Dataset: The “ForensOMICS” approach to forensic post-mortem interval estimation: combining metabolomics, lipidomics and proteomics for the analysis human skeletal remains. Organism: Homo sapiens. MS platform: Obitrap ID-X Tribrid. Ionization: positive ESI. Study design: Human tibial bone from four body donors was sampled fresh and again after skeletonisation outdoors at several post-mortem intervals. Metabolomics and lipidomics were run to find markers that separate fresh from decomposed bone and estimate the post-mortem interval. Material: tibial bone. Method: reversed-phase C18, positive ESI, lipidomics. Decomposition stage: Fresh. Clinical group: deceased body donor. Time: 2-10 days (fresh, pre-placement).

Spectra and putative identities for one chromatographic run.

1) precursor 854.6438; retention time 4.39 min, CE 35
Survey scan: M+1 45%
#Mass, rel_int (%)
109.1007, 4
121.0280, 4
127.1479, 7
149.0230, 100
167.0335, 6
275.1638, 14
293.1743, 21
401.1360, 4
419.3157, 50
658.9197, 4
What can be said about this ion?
Unassigned.

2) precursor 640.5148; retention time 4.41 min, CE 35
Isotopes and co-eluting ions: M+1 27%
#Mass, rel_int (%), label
81.0697, 18, C6H9+
95.0853, 19, C7H11+
293.2108, 100, C18H29O3+
311.2575, 28, C19H35O3+
313.2732, 46, C19H37O3+
367.2482, 27, C21H35O5+
465.3572, 20, C28H49O5+
505.3887, 32, 
571.4714, 19, 
605.4769, 86, C37H65O6+
Best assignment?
Best ion formula, uncertain: C37H70NO7+.

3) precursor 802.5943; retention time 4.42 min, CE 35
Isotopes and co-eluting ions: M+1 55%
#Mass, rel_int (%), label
124.9998, 4, C2H6O4P+
184.0732, 100, C5H15NO4P+
784.5847, 32, C44H83NO8P+
802.5877, 7, precursor
What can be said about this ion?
Lipid PC 36:2;O (C44H84NO9P, [M+H]+); chains and positions are not fixed.

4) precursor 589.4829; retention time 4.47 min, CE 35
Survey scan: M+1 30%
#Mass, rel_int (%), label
81.0697, 16, C6H9+
95.0853, 19, C7H11+
107.0854, 8, C8H11+
109.1010, 7, C8H13+
121.1009, 12, C9H13+
261.2208, 19, C18H29O+
311.2578, 25, C19H35O3+
335.2579, 17, C21H35O3+
571.4712, 28, C37H63O4+
589.4824, 100, precursor
Identity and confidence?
The ion is C37H65O5+.

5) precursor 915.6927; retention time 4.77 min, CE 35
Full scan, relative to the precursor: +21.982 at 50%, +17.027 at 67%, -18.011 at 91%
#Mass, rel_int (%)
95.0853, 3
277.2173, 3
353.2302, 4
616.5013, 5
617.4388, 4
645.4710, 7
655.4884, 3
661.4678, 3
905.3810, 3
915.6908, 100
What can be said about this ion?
No confident match or formula.

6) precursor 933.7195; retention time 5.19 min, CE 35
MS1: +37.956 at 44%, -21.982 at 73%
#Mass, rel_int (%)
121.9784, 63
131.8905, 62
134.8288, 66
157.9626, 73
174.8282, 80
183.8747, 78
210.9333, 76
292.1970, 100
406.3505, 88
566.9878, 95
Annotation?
Unassigned.

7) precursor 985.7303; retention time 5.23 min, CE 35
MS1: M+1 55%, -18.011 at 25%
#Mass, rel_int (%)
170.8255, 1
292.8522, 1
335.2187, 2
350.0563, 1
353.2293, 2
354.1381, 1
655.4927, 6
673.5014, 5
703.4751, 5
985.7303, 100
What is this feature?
No annotation.

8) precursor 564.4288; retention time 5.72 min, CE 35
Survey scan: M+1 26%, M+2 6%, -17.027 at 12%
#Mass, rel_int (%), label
85.1009, 5, C6H13+
97.1009, 5, C7H13+
102.9845, 31, C3H3O2S+
120.9951, 100, C3H5O3S+
193.0161, 21, C6H9O5S+
211.0266, 9, C6H11O6S+
289.1827, 10, C15H29O3S+
379.2153, 4, C18H35O6S+
What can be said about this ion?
The ion is C30H62NO6S+.

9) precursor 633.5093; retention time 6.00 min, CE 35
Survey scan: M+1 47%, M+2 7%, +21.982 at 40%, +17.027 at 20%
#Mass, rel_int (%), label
81.0696, 9, C6H9+
93.0696, 7, C7H9+
95.0489, 7, C6H7O+
151.1114, 12, C10H15O+
161.1320, 7, C12H17+
277.2157, 65, C18H29O2+
339.2892, 27, C21H39O3+
351.2531, 17, C21H35O4+
615.4974, 100, C39H67O5+
633.5054, 32, precursor
What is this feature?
The ion is C39H69O6+. Class: Glycerolipids.

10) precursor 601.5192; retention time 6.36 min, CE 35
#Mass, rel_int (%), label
81.0696, 13, C6H9+
87.0437, 7, C4H7O2+
89.0594, 61, 
95.0852, 11, C7H11+
133.0856, 37, 
177.1116, 19, 
221.1377, 7, 
416.2576, 10, 
545.4923, 8, C36H65O3+
601.5186, 100, precursor
Annotation?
The ion is C39H69O4+. Another ion of the same compound would help confirm this.

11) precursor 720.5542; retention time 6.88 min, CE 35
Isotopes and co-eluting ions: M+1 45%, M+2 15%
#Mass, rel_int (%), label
86.0963, 11, C5H12N+
124.9996, 7, C2H6O4P+
184.0731, 100, C5H15NO4P+
720.5525, 17, precursor
What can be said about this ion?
The ion is C39H79NO8P+. Class: Glycerophospholipids.

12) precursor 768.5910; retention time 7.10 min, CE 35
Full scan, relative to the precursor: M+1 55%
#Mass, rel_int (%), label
86.0963, 6, C5H12N+
124.9997, 6, C2H6O4P+
184.0732, 100, C5H15NO4P+
768.5901, 22, precursor
What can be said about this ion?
Lipid PC O-36:4 (C44H82NO7P, [M+H]+); chains and positions are not fixed.

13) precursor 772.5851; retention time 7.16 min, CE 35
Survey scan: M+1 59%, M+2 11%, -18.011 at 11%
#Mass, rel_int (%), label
86.0963, 5, C5H12N+
124.9997, 5, C2H6O4P+
184.0731, 100, C5H15NO4P+
772.5851, 20, precursor
Annotation?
The ion is C43H83NO8P+. Class: Glycerophospholipids.

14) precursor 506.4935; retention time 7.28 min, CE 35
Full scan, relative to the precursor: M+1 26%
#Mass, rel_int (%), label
82.0649, 5, C5H8N+
89.0594, 4, 
238.2528, 8, C16H32N+
250.2527, 100, C17H32N+
264.2683, 7, C18H34N+
268.2633, 11, C17H34NO+
506.4934, 13, precursor
Annotation?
The ion is C33H64NO2+. Class: Sphingolipids.

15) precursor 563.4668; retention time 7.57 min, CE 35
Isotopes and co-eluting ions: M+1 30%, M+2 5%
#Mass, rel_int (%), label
89.0595, 8, 
133.0856, 5, 
153.0544, 9, C8H9O3+
181.0493, 8, C9H9O4+
191.1064, 9, C12H15O2+
209.1169, 96, C12H17O3+
237.1118, 100, C13H17O4+
293.1744, 19, C17H25O4+
507.4041, 12, C31H55O5+
563.4628, 6, precursor
What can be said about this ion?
The ion is C35H63O5+.

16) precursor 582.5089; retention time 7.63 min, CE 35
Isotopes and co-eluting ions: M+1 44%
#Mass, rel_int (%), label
81.0697, 9, C6H9+
83.0854, 9, C6H11+
95.0853, 10, C7H11+
97.1009, 6, C7H13+
121.1010, 9, C9H13+
135.1166, 7, C10H15+
283.2265, 11, C17H31O3+
311.2578, 80, C19H35O3+
339.2894, 13, C21H39O3+
547.4718, 100, C35H63O4+
Annotation?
Level 3: DG 16:1_16:1 | C35H64O5 | [M+NH4]+.

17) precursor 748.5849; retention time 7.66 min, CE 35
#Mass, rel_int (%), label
86.0962, 5, C5H12N+
89.0595, 7, 
124.9996, 6, C2H6O4P+
133.0857, 6, 
184.0732, 100, C5H15NO4P+
748.5845, 20, precursor
What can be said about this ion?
Lipid PC 33:0 (C41H82NO8P, [M+H]+); chains and positions are not fixed.

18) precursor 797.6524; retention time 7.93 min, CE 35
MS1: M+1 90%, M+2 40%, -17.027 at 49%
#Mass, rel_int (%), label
86.0962, 5, C5H12N+
124.9996, 7, C2H6O4P+
184.0732, 100, C5H15NO4P+
797.6547, 4, precursor
What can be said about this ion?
Lipid SM 41:3;O2 (C46H89N2O6P, [M+H]+); chains and positions are not fixed.

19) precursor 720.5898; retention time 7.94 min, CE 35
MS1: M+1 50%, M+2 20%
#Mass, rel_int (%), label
86.0969, 9, C5H12N+
125.0005, 5, C2H6O4P+
184.0745, 100, C12H10NO+
720.5958, 16, precursor
What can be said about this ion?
The ion is C40H83NO7P+. Class: Glycerophospholipids.

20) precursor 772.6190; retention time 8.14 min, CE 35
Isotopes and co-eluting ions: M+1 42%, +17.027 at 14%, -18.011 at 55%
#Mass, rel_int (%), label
86.0962, 6, C5H12N+
111.0914, 19, 
124.9996, 6, C2H6O4P+
184.0732, 100, C5H15NO4P+
185.0767, 14, 
685.5016, 5, 
Annotation?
Level 3: PC O-36:2 | C44H86NO7P | [M+H]+.

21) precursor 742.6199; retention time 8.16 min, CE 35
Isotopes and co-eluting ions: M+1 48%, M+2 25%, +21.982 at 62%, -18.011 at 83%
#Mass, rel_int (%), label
95.0851, 15, C7H11+
285.2419, 33, C17H33O3+
313.2730, 40, C19H37O3+
367.3360, 11, C27H43+
383.3314, 10, C27H43O+
469.3519, 100, C27H49O6+
497.3830, 55, C29H53O6+
523.4712, 52, C33H63O4+
551.5023, 11, C35H67O4+
707.5797, 59, C43H79O7+
Best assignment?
C43H84NO8+; most likely C43H80O8 as [M+NH4]+. No structure assigned. Class: Glycerolipids.

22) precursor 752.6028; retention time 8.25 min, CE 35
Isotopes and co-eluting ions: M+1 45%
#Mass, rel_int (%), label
95.0854, 16, C7H11+
125.0596, 13, C7H9O2+
143.0702, 34, C7H11O3+
199.0964, 81, C10H15O4+
453.3213, 83, C26H45O6+
455.3369, 22, C26H47O6+
479.3366, 21, C28H47O6+
481.3524, 61, C28H49O6+
575.5027, 100, C37H67O4+
717.5654, 40, C44H77O7+
Identity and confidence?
C44H82NO8+; most likely C44H78O8 as [M+NH4]+. No structure assigned.

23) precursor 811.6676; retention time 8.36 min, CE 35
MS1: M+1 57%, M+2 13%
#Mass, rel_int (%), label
124.9996, 7, C2H6O4P+
184.0732, 100, C5H15NO4P+
Annotation?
C47H92N2O6P+; most likely C47H91N2O6P as [M+H]+. No structure assigned. Class: Sphingolipids.

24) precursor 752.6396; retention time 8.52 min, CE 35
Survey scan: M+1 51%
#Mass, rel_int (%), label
95.0853, 12, C7H11+
97.1010, 12, C7H13+
121.1009, 11, C9H13+
125.0959, 13, C8H13O+
311.2579, 42, C19H35O3+
339.2896, 44, C21H39O3+
453.3580, 83, C27H49O5+
481.3891, 58, C29H53O5+
575.5033, 64, C37H67O4+
717.6027, 100, C45H81O6+
Identity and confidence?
The ion is C45H86NO7+. Class: Glycerolipids.

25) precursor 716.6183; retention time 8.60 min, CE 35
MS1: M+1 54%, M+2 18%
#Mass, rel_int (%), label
95.0854, 5, C7H11+
109.1010, 5, C8H13+
135.1167, 6, C10H15+
147.1167, 11, C11H15+
161.1323, 10, C12H17+
175.1480, 5, C13H19+
369.3519, 100, C27H45+
What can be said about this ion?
Ion C45H82NO5+; neutral C45H78O5, RDBE 7; structure open.

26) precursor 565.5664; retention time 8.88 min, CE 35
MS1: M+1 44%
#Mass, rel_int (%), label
281.2947, 22, C18H37N2+
282.2787, 93, C18H36NO+
299.3054, 21, C18H39N2O+
309.3260, 27, C20H41N2+
310.3100, 100, C20H40NO+
327.3367, 19, C20H43N2O+
565.5657, 41, precursor
Best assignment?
The ion is C36H73N2O2+. Class: Fatty Acyls.

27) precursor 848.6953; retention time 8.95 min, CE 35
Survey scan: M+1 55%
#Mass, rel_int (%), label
95.0852, 12, C7H11+
293.2108, 100, C18H29O3+
519.4409, 35, C33H59O4+
521.4565, 56, C33H61O4+
549.4127, 51, C33H57O6+
575.4302, 14, C35H59O6+
577.4463, 17, C35H61O6+
603.4624, 30, C37H63O6+
631.4933, 30, C39H67O6+
848.6973, 17, precursor
Identity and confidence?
Formula only (level 4): C51H90O8, [M+NH4]+.

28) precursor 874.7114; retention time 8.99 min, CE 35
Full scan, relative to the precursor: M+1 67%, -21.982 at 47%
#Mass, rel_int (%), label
95.0852, 9, C7H11+
121.1009, 7, C9H13+
275.1997, 6, C18H27O2+
293.2109, 100, C18H29O3+
547.4716, 54, C35H63O4+
575.4302, 28, C35H59O6+
603.4614, 98, C37H63O6+
629.4772, 9, C39H65O6+
631.4930, 14, C39H67O6+
874.7064, 13, precursor
Best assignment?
C53H96NO8+ fits the precursor and fragments; [M+NH4]+ of C53H92O8. Structure not assigned.

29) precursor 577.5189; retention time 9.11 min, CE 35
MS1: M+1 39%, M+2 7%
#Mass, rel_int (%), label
81.0696, 6, C6H9+
83.0853, 5, C6H11+
89.0595, 3, 
95.0852, 9, C7H11+
97.1009, 5, C7H13+
109.1009, 6, C8H13+
121.1008, 4, C9H13+
123.1165, 3, C9H15+
265.2522, 4, C18H33O+
577.5185, 100, precursor
Best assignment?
C37H69O4+; most likely C37H70O5 as [M+H-H2O]+. No structure assigned. Class: Glycerolipids.

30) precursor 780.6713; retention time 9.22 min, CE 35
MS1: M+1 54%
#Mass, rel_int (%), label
95.0852, 8, C7H11+
97.1008, 6, C7H13+
121.1008, 7, C9H13+
125.0957, 6, C8H13O+
135.1164, 7, C10H15+
265.2523, 9, C18H33O+
339.2895, 57, C21H39O3+
481.3890, 100, C29H53O5+
603.5348, 36, C39H71O4+
745.6342, 68, C47H85O6+
What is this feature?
C47H90NO7+; most likely C47H86O7 as [M+NH4]+. No structure assigned. Class: Glycerolipids.

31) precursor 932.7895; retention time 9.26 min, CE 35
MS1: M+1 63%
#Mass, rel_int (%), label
95.0852, 18, C7H11+
121.1009, 14, C9H13+
135.1165, 13, C10H15+
601.5189, 48, C39H69O4+
603.5342, 21, C39H71O4+
613.4833, 12, 
615.4976, 100, C39H67O5+
617.5134, 70, C39H69O5+
619.5255, 13, 
879.7432, 13, C57H99O6+
Annotation?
Best ion formula, uncertain: C57H106NO8+.

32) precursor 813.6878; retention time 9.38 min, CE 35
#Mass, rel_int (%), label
89.0595, 6, 
124.9996, 6, C2H6O4P+
133.0857, 6, 
184.0732, 100, C5H15NO4P+
Identity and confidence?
Lipid SM 42:2;O2 (C47H93N2O6P, [M+H]+); chains and positions are not fixed.

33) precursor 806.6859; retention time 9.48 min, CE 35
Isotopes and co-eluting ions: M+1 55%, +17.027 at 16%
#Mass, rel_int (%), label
95.0853, 17, C7H11+
493.4261, 28, C31H57O4+
507.4039, 100, C31H55O5+
521.4566, 46, C33H61O4+
533.4186, 36, C33H57O5+
535.4359, 52, C33H59O5+
561.4512, 45, C35H61O5+
563.4669, 18, C35H63O5+
589.4828, 82, C37H65O5+
603.5350, 26, C39H71O4+
Identity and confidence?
Best ion formula, uncertain: C49H92NO7+. Another ion of the same compound would help confirm this.

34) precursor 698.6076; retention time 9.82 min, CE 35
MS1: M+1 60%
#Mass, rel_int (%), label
81.0697, 7, C6H9+
95.0854, 9, C7H11+
109.1010, 9, C8H13+
135.1166, 10, C10H15+
147.1166, 16, C11H15+
149.1323, 6, C11H17+
161.1323, 14, C12H17+
175.1479, 7, C13H19+
243.2104, 5, C18H27+
369.3518, 100, C27H45+
Best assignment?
C45H80NO4+; most likely C45H76O4 as [M+NH4]+. No structure assigned.

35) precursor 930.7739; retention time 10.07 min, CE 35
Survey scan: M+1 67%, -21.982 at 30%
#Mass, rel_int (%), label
95.0854, 12, 
293.2111, 84, C18H29O3+
597.4875, 8, 
599.5038, 8, 
601.5192, 23, C39H69O4+
603.5347, 44, C39H71O4+
613.4827, 16, C39H65O5+
615.4985, 12, 
631.4932, 100, C39H67O6+
879.7432, 10, 
Identity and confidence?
Tentative: TG 54:5;O2 (C57H100O8, [M+NH4]+).

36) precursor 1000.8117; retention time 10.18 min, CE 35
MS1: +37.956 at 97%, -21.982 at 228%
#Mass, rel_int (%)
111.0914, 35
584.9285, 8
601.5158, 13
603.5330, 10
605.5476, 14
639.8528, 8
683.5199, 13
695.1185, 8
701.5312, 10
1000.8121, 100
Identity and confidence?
Not annotated.

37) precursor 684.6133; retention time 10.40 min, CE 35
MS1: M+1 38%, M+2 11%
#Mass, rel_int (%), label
81.0698, 4, C6H9+
85.1011, 4, C6H13+
95.0854, 10, C7H11+
109.1011, 8, C8H13+
183.1742, 6, C12H23O+
439.3782, 41, C27H51O4+
467.4093, 100, C29H55O4+
Identity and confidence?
triacylglycerol; TG 38:0; C41H78O6; [M+NH4]+.

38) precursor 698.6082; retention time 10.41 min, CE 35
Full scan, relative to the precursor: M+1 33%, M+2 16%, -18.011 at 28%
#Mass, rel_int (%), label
81.0698, 8, C6H9+
95.0854, 10, C7H11+
109.1010, 11, C8H13+
133.1010, 6, C10H13+
135.1167, 11, C10H15+
147.1167, 19, C11H15+
149.1323, 6, C11H17+
161.1323, 16, C12H17+
175.1480, 9, C13H19+
369.3520, 100, C27H45+
Best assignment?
C45H80NO4+; most likely C45H76O4 as [M+NH4]+. No structure assigned.
